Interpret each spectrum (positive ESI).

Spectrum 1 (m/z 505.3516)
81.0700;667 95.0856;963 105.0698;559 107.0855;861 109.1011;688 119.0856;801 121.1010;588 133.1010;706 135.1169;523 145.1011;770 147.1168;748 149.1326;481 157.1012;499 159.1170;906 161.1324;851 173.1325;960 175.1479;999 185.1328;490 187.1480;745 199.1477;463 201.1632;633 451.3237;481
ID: Likely formula C30H48O6 ([M+H]+, ion C30H49O6+). Class: Prenol lipids. Retention 4.0 min.
Ranked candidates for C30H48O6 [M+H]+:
Myrianthic acid, CC1CCC2(C(=O)O)CCC3(C)C(=CCC4C5(C)CC(O)C(O)C(C)(CO)C5CCC43C)C2C1(C)O (11%)
1,2,3,19-Tetrahydroxyurs-12-en-28-oic acid, CC1CCC2(C(=O)O)CCC3(C)C(=CCC4C5(C)C(O)C(O)C(O)C(C)(C)C5CCC43C)C2C1(C)O (3%)
not listed (86%)
Peak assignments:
81.0700: C6H9+
95.0856: C7H11+
105.0698: C8H9+
107.0855: C8H11+
109.1011: C8H13+
119.0856: C9H11+
121.1010: C9H13+
133.1010: C10H13+
135.1169: C10H15+
145.1011: C11H13+
147.1168: C11H15+
149.1326: C11H17+
157.1012: C12H13+
159.1170: C12H15+
161.1324: C12H17+
173.1325: C13H17+
175.1479: C13H19+
185.1328: C14H17+
187.1480: C14H19+
199.1477: C15H19+
201.1632: C15H21+

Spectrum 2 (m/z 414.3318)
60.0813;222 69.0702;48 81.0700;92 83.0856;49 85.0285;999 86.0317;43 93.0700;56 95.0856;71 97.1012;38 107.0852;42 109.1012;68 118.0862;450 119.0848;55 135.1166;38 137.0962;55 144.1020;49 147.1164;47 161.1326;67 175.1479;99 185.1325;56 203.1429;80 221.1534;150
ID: Formula only (level 4): C22H43N3O4, [M+H]+. Retention 4.1 min.
Peak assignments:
60.0813: C3H10N+
69.0702: C5H9+
81.0700: C6H9+
83.0856: C6H11+
85.0285: C4H5O2+
93.0700: C7H9+
95.0856: C7H11+
107.0852: C8H11+
109.1012: C8H13+
118.0862: C5H12NO2+
119.0848: C9H11+
137.0962: C9H13O+
144.1020: C7H14NO2+
147.1164: C11H15+
161.1326: C12H17+
175.1479: C13H19+
185.1325: C14H17+
203.1429: C14H19O+
221.1534: C14H21O2+

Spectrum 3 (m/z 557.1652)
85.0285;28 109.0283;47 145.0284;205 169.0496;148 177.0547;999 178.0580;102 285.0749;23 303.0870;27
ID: The ion is C28H29O12+. Retention 4.2 min.
Peak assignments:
109.0283: C6H5O2+
145.0284: C9H5O2+
169.0496: C8H9O4+
177.0547: C10H9O3+

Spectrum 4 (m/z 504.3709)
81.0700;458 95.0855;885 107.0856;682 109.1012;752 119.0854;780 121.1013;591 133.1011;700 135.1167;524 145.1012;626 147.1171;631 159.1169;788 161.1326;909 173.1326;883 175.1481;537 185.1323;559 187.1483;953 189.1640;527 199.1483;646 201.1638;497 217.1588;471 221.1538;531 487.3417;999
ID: Likely formula C30H46O5 ([M+NH4]+, ion C30H50NO5+). Retention 4.2 min.
Peak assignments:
81.0700: C6H9+
95.0855: C7H11+
107.0856: C8H11+
109.1012: C8H13+
119.0854: C9H11+
121.1013: C9H13+
133.1011: C10H13+
135.1167: C10H15+
145.1012: C11H13+
147.1171: C11H15+
159.1169: C12H15+
161.1326: C12H17+
173.1326: C13H17+
175.1481: C13H19+
185.1323: C14H17+
187.1483: C14H19+
189.1640: C14H21+
199.1483: C15H19+
201.1638: C15H21+
217.1588: C15H21O+
221.1538: C14H21O2+
487.3417: C30H47O5+

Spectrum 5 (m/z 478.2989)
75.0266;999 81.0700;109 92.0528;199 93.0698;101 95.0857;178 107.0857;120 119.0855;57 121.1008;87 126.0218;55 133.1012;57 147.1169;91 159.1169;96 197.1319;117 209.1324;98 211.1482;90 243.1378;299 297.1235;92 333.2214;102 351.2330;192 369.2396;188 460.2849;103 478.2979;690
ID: Likely formula C27H43NO4S ([M+H]+, ion C27H44NO4S+). Class: Steroids and steroid derivatives. Retention 4.2 min.
Ranked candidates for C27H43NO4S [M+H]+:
CSCCNC(=O)CCC(C)C1CCC2C3C(=O)CC4CC(O)CCC4(C)C3CC(=O)C12C (in silico) (14%)
not listed (86%)
Peak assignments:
75.0266: C3H7S+
81.0700: C6H9+
92.0528: C3H10NS+
93.0698: C7H9+
95.0857: C7H11+
107.0857: C8H11+
119.0855: C9H11+
121.1008: C9H13+
126.0218: C2H8NO3S+
133.1012: C10H13+
147.1169: C11H15+
159.1169: C12H15+
197.1319: C15H17+
209.1324: C16H17+
211.1482: C16H19+
243.1378: C16H19O2+
333.2214: C24H29O+
351.2330: C24H31O2+
478.2979: C27H44NO4S+ precursor

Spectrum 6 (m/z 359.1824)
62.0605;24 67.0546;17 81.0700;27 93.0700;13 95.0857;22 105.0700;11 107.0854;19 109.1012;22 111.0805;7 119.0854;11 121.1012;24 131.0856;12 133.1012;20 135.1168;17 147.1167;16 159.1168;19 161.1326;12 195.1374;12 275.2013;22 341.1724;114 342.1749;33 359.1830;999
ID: Likely formula C19H28O5 ([M+Na]+, ion C19H28NaO5+). Retention 4.3 min.
Peak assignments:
67.0546: C5H7+
81.0700: C6H9+
93.0700: C7H9+
95.0857: C7H11+
105.0700: C8H9+
107.0854: C8H11+
109.1012: C8H13+
111.0805: C7H11O+
119.0854: C9H11+
121.1012: C9H13+
131.0856: C10H11+
133.1012: C10H13+
135.1168: C10H15+
147.1167: C11H15+
159.1168: C12H15+
161.1326: C12H17+
195.1374: C12H19O2+
275.2013: C18H27O2+
341.1724: C19H26NaO4+
359.1830: C19H28NaO5+ precursor

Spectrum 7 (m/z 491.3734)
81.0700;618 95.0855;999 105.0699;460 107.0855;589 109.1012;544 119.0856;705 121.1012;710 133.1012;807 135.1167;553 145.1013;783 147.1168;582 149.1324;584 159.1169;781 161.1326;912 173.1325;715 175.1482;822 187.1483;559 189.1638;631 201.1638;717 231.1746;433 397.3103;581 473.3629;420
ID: The ion is C30H51O5+. Class: Prenol lipids. Retention 4.4 min.
Peak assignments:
81.0700: C6H9+
95.0855: C7H11+
105.0699: C8H9+
107.0855: C8H11+
109.1012: C8H13+
119.0856: C9H11+
121.1012: C9H13+
133.1012: C10H13+
135.1167: C10H15+
145.1013: C11H13+
147.1168: C11H15+
149.1324: C11H17+
159.1169: C12H15+
161.1326: C12H17+
173.1325: C13H17+
175.1482: C13H19+
187.1483: C14H19+
189.1638: C14H21+
201.1638: C15H21+
231.1746: C16H23O+
397.3103: C27H41O2+
473.3629: C30H49O4+

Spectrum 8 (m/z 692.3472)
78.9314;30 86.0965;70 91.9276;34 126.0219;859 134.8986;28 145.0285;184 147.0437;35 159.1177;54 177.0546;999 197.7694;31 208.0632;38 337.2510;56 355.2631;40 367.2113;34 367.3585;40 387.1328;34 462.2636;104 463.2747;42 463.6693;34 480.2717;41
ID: Likely formula C36H53NO10S ([M+H]+, ion C36H54NO10S+). Retention 4.4 min.
Peak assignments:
86.0965: C5H12N+
126.0219: C2H8NO3S+
145.0285: C9H5O2+
159.1177: C12H15+
177.0546: C10H9O3+
462.2636: C29H36NO4+
480.2717: C33H38NS+

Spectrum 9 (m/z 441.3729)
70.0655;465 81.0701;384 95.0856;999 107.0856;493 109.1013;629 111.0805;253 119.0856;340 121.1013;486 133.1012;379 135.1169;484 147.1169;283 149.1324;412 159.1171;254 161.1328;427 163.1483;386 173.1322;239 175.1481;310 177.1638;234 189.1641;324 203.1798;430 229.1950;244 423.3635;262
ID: [M+H]+ of Soyaspongenol C (C30H48O2); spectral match. C1=CC2(C)CCC3(C)C(=CCC4C5(C)CCC(O)C(C)(CO)C5CCC43C)C2CC1(C)C The spectrum does not separate it from 22-Hydoxy-2-hopen-1-one (CC(C)(O)C1CCC2(C)C1CCC1(C)C2CCC2C3(C)C(=O)C=CC(C)(C)C3CCC21C). Retention 4.4 min.
Peak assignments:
81.0701: C6H9+
95.0856: C7H11+
107.0856: C8H11+
109.1013: C8H13+
111.0805: C7H11O+
119.0856: C9H11+
121.1013: C9H13+
133.1012: C10H13+
135.1169: C10H15+
147.1169: C11H15+
149.1324: C11H17+
159.1171: C12H15+
161.1328: C12H17+
163.1483: C12H19+
173.1322: C13H17+
175.1481: C13H19+
177.1638: C13H21+
189.1641: C14H21+
203.1798: C15H23+
229.1950: C17H25+
423.3635: C30H47O+

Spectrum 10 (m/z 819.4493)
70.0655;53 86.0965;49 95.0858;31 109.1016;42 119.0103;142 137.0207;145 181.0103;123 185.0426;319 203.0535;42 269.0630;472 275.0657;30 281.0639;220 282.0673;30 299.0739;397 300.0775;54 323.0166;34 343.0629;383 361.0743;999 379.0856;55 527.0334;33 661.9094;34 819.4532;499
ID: Likely formula C42H68O14 ([M+Na]+, ion C42H68NaO14+). Retention 4.4 min.
Ranked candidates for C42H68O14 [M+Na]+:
Soyasaponin III, CC1(C)CC(O)C2(C)CCC3(C)C(=CCC4C5(C)CCC(OC6OC(C(=O)O)C(O)C(O)C6OC6OC(CO)C(O)C(O)C6O)C(C)(CO)C5CCC43C)C2C1 (47%)
CC1(C)CCC2(CO)C(O)CC3(C)C(=CCC4C5(C)CCC(OC6OC(C(=O)O)C(O)C(O)C6OC6OC(CO)C(O)C(O)C6O)C(C)(C)C5CCC43C)C2C1 (5%)
CC1(C)CCC2(C(=O)O)CCC3(C)C(CCC4C5(C)CCCC(C)(OC6OC(C(=O)O)C(O)C(O)C6OC6OC(CO)C(O)C(O)C6O)C5CCC43C)C2(C)C1 (4%)
not listed (44%)
Peak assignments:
109.1016: C8H13+
119.0103: C5H4NaO2+
137.0207: C5H6NaO3+
181.0103: C6H6NaO5+
185.0426: C6H10NaO5+
203.0535: C6H12NaO6+
269.0630: C10H14NaO7+
281.0639: C11H14NaO7+
299.0739: C11H16NaO8+
343.0629: C12H16NaO10+
361.0743: C12H18NaO11+
819.4532: C42H68NaO14+ precursor

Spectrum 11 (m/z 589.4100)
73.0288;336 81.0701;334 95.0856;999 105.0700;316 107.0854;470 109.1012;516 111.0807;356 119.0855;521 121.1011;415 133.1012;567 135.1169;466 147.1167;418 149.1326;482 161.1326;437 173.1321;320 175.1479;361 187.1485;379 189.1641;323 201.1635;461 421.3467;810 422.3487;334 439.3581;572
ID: The ion is C35H57O7+. Retention 4.5 min.
Peak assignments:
73.0288: C3H5O2+
81.0701: C6H9+
95.0856: C7H11+
105.0700: C8H9+
107.0854: C8H11+
109.1012: C8H13+
111.0807: C7H11O+
119.0855: C9H11+
121.1011: C9H13+
133.1012: C10H13+
135.1169: C10H15+
147.1167: C11H15+
149.1326: C11H17+
161.1326: C12H17+
173.1321: C13H17+
175.1479: C13H19+
187.1485: C14H19+
189.1641: C14H21+
201.1635: C15H21+
421.3467: C30H45O+
439.3581: C30H47O2+

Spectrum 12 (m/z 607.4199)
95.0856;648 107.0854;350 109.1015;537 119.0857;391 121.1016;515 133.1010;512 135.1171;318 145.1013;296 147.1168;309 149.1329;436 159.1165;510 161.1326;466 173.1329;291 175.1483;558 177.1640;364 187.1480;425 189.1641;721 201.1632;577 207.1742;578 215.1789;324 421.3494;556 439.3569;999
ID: Likely formula C35H58O8 ([M+H]+, ion C35H59O8+). Retention 4.5 min.
Ranked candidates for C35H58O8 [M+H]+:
CC1(C)CC2C3=CCC4C5(C)CCC(O)C(C)(CO)C5CCC4(C)C3(C)CCC2(C)C(OC2OCC(O)C(O)C2O)C1O (13%)
CC1(C)CC2C3=CCC4C5(C)CCC(O)C(C)(CO)C5CCC4(C)C3(C)CCC2(C)C(O)C1OC1OCC(O)C(O)C1O (5%)
not listed (82%)
Peak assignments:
95.0856: C7H11+
107.0854: C8H11+
109.1015: C8H13+
119.0857: C9H11+
121.1016: C9H13+
133.1010: C10H13+
135.1171: C10H15+
145.1013: C11H13+
147.1168: C11H15+
149.1329: C11H17+
159.1165: C12H15+
161.1326: C12H17+
173.1329: C13H17+
175.1483: C13H19+
177.1640: C13H21+
187.1480: C14H19+
189.1641: C14H21+
201.1632: C15H21+
207.1742: C14H23O+
215.1789: C16H23+
439.3569: C30H47O2+

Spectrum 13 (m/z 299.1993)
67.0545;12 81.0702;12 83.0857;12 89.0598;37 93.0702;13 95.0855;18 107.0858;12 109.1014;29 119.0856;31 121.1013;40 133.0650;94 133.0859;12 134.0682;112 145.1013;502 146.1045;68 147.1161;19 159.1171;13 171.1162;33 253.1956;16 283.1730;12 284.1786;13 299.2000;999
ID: The ion is C20H27O2+. Retention 4.6 min.
Ranked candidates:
CC(C)(O)c1ccc2c(c1)CCC1C(C)(C(=O)O)CCCC21C as [M+H-H2O]+ (30%)
C=C(C)c1ccc2c(c1)CCC1C(C)(C(=O)O)CCCC21C as [M+H]+ (13%)
C=CCc1ccc2c(c1)CCC1C(C)(C(=O)O)CCCC21C as [M+H]+ (7%)
C=Cc1c(C)ccc2c1CCC1C(C)(C(=O)O)CCCC21C as [M+H]+ (in silico) (4%)
not listed (46%)
Peak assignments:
109.1014: C8H13+
119.0856: C9H11+
121.1013: C9H13+
133.0650: C9H9O+
145.1013: C11H13+
171.1162: C13H15+
299.2000: C20H27O2+ precursor

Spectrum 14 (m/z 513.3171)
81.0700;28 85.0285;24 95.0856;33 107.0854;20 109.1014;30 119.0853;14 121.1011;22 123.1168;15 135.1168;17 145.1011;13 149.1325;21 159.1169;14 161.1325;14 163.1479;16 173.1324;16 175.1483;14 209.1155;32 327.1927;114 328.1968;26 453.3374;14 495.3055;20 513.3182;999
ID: Likely formula C29H46O6 ([M+Na]+, ion C29H46NaO6+). Retention 4.6 min.
Peak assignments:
81.0700: C6H9+
85.0285: C4H5O2+
95.0856: C7H11+
107.0854: C8H11+
109.1014: C8H13+
119.0853: C9H11+
121.1011: C9H13+
123.1168: C9H15+
135.1168: C10H15+
145.1011: C11H13+
149.1325: C11H17+
159.1169: C12H15+
161.1325: C12H17+
163.1479: C12H19+
173.1324: C13H17+
175.1483: C13H19+
209.1155: C10H18NaO3+
327.1927: C19H28NaO3+
513.3182: C29H46NaO6+ precursor

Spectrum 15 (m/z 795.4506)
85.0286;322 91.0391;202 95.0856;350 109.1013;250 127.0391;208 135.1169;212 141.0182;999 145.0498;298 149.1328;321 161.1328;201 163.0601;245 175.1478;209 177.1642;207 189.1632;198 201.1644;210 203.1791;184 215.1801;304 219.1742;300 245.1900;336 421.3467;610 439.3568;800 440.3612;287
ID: [M+H]+ of C42H66O14. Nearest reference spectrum Olean-12-en-28-oic acid, 3-[(3-O-beta-D-glucopyranosyl-beta-D-glucopyranuronosyl)oxy]-, (3beta)-, CC1(C)CCC2(C(=O)O)CCC3(C)C(=CCC4C5(C)CCC(OC6OC(C(=O)O)C(O)C(OC7OC(CO)C(O)C(O)C7O)C6O)C(C)(C)C5CCC43C)C2C1; the fit is partial, so an isomer is as likely. Could also be Wedelin (CC1(C)CCC2(C(=O)OC3OC(CO)C(O)C(O)C3O)CCC3(C)C(=CCC4C5(C)CCC(OC6OC(C(=O)O)C(O)C(O)C6O)C(C)(C)C5CCC43C)C2C1). Retention 4.6 min.
Peak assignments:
85.0286: C4H5O2+
91.0391: C3H7O3+
95.0856: C7H11+
109.1013: C8H13+
127.0391: C6H7O3+
135.1169: C10H15+
141.0182: C6H5O4+
145.0498: C6H9O4+
149.1328: C11H17+
161.1328: C12H17+
163.0601: C6H11O5+
175.1478: C13H19+
177.1642: C13H21+
189.1632: C14H21+
201.1644: C15H21+
203.1791: C15H23+
215.1801: C16H23+
439.3568: C30H47O2+

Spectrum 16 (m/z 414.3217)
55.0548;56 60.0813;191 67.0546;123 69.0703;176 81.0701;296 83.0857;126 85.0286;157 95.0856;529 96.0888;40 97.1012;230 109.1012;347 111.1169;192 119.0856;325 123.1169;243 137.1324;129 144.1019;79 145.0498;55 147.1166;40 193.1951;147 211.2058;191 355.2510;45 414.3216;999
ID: The ion is C23H44NO5+. Retention 4.9 min.
Peak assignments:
55.0548: C4H7+
60.0813: C3H10N+
67.0546: C5H7+
69.0703: C5H9+
81.0701: C6H9+
83.0857: C6H11+
85.0286: C4H5O2+
95.0856: C7H11+
97.1012: C7H13+
109.1012: C8H13+
111.1169: C8H15+
119.0856: C9H11+
123.1169: C9H15+
137.1324: C10H17+
144.1019: C7H14NO2+
145.0498: C6H9O4+
147.1166: C11H15+
193.1951: C14H25+
211.2058: C14H27O+
414.3216: C23H44NO5+ precursor

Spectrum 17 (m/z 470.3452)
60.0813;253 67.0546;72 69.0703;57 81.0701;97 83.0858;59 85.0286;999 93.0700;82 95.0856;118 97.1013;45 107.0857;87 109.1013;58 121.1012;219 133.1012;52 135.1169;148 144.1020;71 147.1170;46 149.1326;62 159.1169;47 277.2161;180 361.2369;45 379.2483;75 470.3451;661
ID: CAR 19:2;O2, C26H47NO6, [M+H]+; acylcarnitine by its class-specific fragments. Retention 5.0 min.
Peak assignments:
60.0813: C3H10N+
67.0546: C5H7+
69.0703: C5H9+
81.0701: C6H9+
83.0858: C6H11+
85.0286: C4H5O2+
93.0700: C7H9+
95.0856: C7H11+
97.1013: C7H13+
107.0857: C8H11+
109.1013: C8H13+
121.1012: C9H13+
133.1012: C10H13+
135.1169: C10H15+
144.1020: C7H14NO2+
147.1170: C11H15+
149.1326: C11H17+
159.1169: C12H15+
277.2161: C18H29O2+
470.3451: C26H48NO6+ precursor

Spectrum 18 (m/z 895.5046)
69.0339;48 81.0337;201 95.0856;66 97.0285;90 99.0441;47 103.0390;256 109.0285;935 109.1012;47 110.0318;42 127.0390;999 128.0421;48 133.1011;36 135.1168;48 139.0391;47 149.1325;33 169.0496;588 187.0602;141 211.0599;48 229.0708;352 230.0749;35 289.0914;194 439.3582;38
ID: The ion is C47H75O16+. Retention 5.0 min.
Peak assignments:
69.0339: C4H5O+
81.0337: C5H5O+
95.0856: C7H11+
97.0285: C5H5O2+
99.0441: C5H7O2+
103.0390: C4H7O3+
109.0285: C6H5O2+
109.1012: C8H13+
127.0390: C6H7O3+
135.1168: C10H15+
139.0391: C7H7O3+
169.0496: C8H9O4+
187.0602: C8H11O5+
211.0599: C10H11O5+
229.0708: C10H13O6+
289.0914: C12H17O8+

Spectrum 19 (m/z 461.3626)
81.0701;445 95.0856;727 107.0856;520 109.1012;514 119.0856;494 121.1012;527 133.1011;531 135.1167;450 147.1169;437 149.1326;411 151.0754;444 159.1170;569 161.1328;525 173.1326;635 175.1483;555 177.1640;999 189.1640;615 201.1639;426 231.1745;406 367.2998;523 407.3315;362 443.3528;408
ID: Likely formula C29H48O4 ([M+H]+, ion C29H49O4+). Retention 5.1 min.
Peak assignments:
81.0701: C6H9+
95.0856: C7H11+
107.0856: C8H11+
109.1012: C8H13+
119.0856: C9H11+
121.1012: C9H13+
133.1011: C10H13+
135.1167: C10H15+
147.1169: C11H15+
149.1326: C11H17+
151.0754: C9H11O2+
159.1170: C12H15+
161.1328: C12H17+
173.1326: C13H17+
175.1483: C13H19+
177.1640: C13H21+
189.1640: C14H21+
201.1639: C15H21+
231.1745: C16H23O+
367.2998: C26H39O+
407.3315: C29H43O+
443.3528: C29H47O3+

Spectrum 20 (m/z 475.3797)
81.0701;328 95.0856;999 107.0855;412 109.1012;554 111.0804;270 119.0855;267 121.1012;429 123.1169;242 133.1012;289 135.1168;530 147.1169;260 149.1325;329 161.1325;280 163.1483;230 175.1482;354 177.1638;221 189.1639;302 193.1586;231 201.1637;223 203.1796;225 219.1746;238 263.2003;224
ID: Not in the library, but it fragments like Soyaspongenol C (CC1(C)C=CC2(C)CCC3(C)C(=CCC4C5(C)CCC(O)C(C)(CO)C5CCC43C)C2C1) offset by +34.0055 = +H2O2. That gives C30H50O4 ([M+H]+). Reads as two hydroxyls across a double bond. Treat the relationship as a lead only. Retention 5.1 min.
Peak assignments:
81.0701: C6H9+
95.0856: C7H11+
107.0855: C8H11+
109.1012: C8H13+
111.0804: C7H11O+
119.0855: C9H11+
121.1012: C9H13+
123.1169: C9H15+
133.1012: C10H13+
135.1168: C10H15+
147.1169: C11H15+
149.1325: C11H17+
161.1325: C12H17+
163.1483: C12H19+
175.1482: C13H19+
177.1638: C13H21+
189.1639: C14H21+
201.1637: C15H21+
203.1796: C15H23+
219.1746: C15H23O+
263.2003: C17H27O2+

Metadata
Species: Mus musculus
MS platform: Q Exactive
Preparation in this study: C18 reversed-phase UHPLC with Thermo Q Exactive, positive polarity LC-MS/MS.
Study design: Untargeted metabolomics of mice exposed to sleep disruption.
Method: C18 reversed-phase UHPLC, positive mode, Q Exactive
Strain: C57BL/6N
Treatment: sleep disruption (group not specified)
Data set: ONR MouseStudy
Keywords: Sleep disruption
MassIVE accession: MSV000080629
